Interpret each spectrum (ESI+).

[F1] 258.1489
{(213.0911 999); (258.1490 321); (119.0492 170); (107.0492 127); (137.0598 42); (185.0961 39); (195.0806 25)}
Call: Ion formula C16H20NO2+; adduct and structure open. Class: Benzene and substituted derivatives. Confidence 1.00. tR 2.4 min.
Fragment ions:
  258.1490 C16H20NO2+ (precursor)
  213.0911 C14H13O2+ (C2H7N lost)
  137.0598 C8H9O2+
  119.0492 C8H7O+
  107.0492 C7H7O+

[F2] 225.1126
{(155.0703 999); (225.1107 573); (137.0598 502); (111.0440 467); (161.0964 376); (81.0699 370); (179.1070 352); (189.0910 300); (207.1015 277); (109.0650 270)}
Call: Likely formula C12H16O4 ([M+H]+, ion C12H17O4+). Confidence 0.84. tR 2.4 min.
Fragment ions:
  225.1107 C12H17O4+ (precursor)
  207.1015 C12H15O3+ (H2O lost)
  189.0910 C12H13O2+ (2 H2O lost)
  179.1070 C11H15O2+ (CH2O2 lost)
  161.0964 C11H13O+ (CH2O2 + H2O lost)
  155.0703 C8H11O3+ (C4H6O lost)
  137.0598 C8H9O2+ (C4H8O2 lost)
  111.0440 C6H7O2+
  109.0650 C7H9O+
  81.0699 C6H9+

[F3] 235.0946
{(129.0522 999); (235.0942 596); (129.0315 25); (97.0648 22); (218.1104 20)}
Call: Level 4: C11H14F3O2+. tR 2.4 min.
Fragment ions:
  235.0942 C11H14F3O2+ (precursor)
  129.0522 C4H8F3O+

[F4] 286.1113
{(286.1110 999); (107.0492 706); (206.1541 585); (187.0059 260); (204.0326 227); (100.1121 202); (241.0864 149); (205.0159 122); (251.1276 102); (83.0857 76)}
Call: Likely formula C13H19NO4S ([M+H]+, ion C13H20NO4S+). Confidence 0.98. tR 2.4 min.
Fragment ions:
  286.1110 C13H20NO4S+ (precursor)
  206.1541 C13H20NO+ (SO3 lost)
  204.0326 C7H10NO4S+ (C6H10 lost)
  187.0059 C7H7O4S+ (C6H13N lost)
  107.0492 C7H7O+
  100.1121 C6H14N+
  83.0857 C6H11+
Possible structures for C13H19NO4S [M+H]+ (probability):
  12% O=S(=O)(O)Oc1ccccc1CNC1CCCCC1 (in silico)
  88% none of these

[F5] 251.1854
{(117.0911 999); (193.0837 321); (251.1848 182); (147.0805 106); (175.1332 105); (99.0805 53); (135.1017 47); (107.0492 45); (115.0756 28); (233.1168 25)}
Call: Likely formula C12H26O5 ([M+H]+, ion C12H27O5+). Confidence 0.97. tR 2.4 min.
Fragment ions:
  251.1848 C12H27O5+ (precursor)
  175.1332 C9H19O3+ (C3H8O2 lost)
  135.1017 C6H15O3+
  117.0911 C6H13O2+
  107.0492 C7H7O+
  99.0805 C6H11O+
Possible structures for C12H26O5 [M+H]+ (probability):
  45% Tetrapropylene glycol, CC(O)COC(C)COC(C)COC(C)CO
  8% CC(O)COC(C)COCC(C)OCC(C)O
  7% CC(O)COCC(C)OC(C)COCC(C)O
  5% 1-[2-[2-(2-hydroxypropoxy)propoxy]propoxy]propan-2-ol, CC(O)COCC(C)OCC(C)OCC(C)O
  3% CC(CO)OC(C)COCC(C)OC(C)CO (in silico)
  32% none of these

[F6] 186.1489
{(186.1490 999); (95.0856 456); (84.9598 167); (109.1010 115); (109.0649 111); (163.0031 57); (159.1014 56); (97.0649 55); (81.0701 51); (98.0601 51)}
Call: Ion formula C10H20NO2+; adduct and structure open. Confidence 1.00. tR 2.4 min.
Fragment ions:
  186.1490 C10H20NO2+ (precursor)
  109.1010 C8H13+ (C2H7NO2 lost)
  109.0649 C7H9O+ (C3H11NO lost)
  98.0601 C5H8NO+ (C5H12O lost)
  97.0649 C6H9O+ (C4H11NO lost)
  95.0856 C7H11+ (C3H9NO2 lost)
  81.0701 C6H9+
Possible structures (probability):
  15% Atagabalin, CC1CC(CN)(CC(=O)O)CC1C as [M+H]+
  4% Geranic acid, CC(C)=CCCC(C)=CC(=O)O as [M+NH4]+
  81% none of these

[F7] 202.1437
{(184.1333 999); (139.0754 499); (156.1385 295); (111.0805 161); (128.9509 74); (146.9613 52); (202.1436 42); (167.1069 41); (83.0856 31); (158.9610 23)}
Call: Likely formula C10H19NO3 ([M+H]+, ion C10H20NO3+). Confidence 0.89. tR 2.4 min.
Fragment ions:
  202.1436 C10H20NO3+ (precursor)
  184.1333 C10H18NO2+ (H2O lost)
  167.1069 C10H15O2+ (H2O + NH3 lost)
  156.1385 C9H18NO+ (CH2O2 lost)
  139.0754 C8H11O2+ (C2H9NO lost)
  111.0805 C7H11O+ (C3H9NO2 lost)
Possible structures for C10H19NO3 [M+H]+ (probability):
  19% 8-(dimethylamino)-8-oxooctanoic acid, CN(C)C(=O)CCCCCCC(=O)O (in silico)
  81% none of these

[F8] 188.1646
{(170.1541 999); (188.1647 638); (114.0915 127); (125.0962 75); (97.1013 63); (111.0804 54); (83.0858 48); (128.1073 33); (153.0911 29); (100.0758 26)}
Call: Likely formula C10H21NO2 ([M+H]+, ion C10H22NO2+). Confidence 0.82. tR 2.5 min.
Fragment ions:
  188.1647 C10H22NO2+ (precursor)
  170.1541 C10H20NO+ (H2O lost)
  125.0962 C8H13O+ (C2H9NO lost)
  114.0915 C6H12NO+ (C4H10O lost)
  111.0804 C7H11O+ (C3H11NO lost)
  97.1013 C7H13+ (C3H9NO2 lost)
  83.0858 C6H11+

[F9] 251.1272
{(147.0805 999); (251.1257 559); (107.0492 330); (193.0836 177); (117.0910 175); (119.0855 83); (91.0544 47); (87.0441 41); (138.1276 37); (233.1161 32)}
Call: No annotation. tR 2.5 min.

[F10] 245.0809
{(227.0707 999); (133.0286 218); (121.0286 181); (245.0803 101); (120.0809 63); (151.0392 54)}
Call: Likely formula C14H12O4 ([M+H]+, ion C14H13O4+). Confidence 0.98. tR 2.5 min.
Fragment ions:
  245.0803 C14H13O4+ (precursor)
  227.0707 C14H11O3+ (H2O lost)
  151.0392 C8H7O3+ (C6H6O lost)
  133.0286 C8H5O2+
  121.0286 C7H5O2+

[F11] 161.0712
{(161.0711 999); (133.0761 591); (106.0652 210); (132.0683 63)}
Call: Likely formula C9H8N2O ([M+H]+, ion C9H9N2O+). Confidence 1.00. tR 2.5 min.
Fragment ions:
  161.0711 C9H9N2O+ (precursor)
  133.0761 C8H9N2+ (CO lost)
  132.0683 C8H8N2+•
  106.0652 C7H8N+ (C2HNO lost)
Possible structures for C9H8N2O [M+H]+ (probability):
  20% N-(1H-indol-3-yl)formamide, O=CNc1c[nH]c2ccccc12
  4% 4-(1,3-oxazol-5-yl)aniline, Nc1ccc(-c2cnco2)cc1
  76% none of these

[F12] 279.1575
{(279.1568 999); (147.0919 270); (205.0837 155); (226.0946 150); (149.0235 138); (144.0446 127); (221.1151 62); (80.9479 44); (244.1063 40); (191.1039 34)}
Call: Unassigned. tR 2.6 min.

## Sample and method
Source: Marinobacter
Instrument: Q Exactive
Study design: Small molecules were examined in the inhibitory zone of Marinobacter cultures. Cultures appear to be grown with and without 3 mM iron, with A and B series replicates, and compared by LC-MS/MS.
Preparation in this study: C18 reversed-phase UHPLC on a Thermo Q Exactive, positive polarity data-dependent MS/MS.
Title: Bacterial inhibitory zone exp 20190118
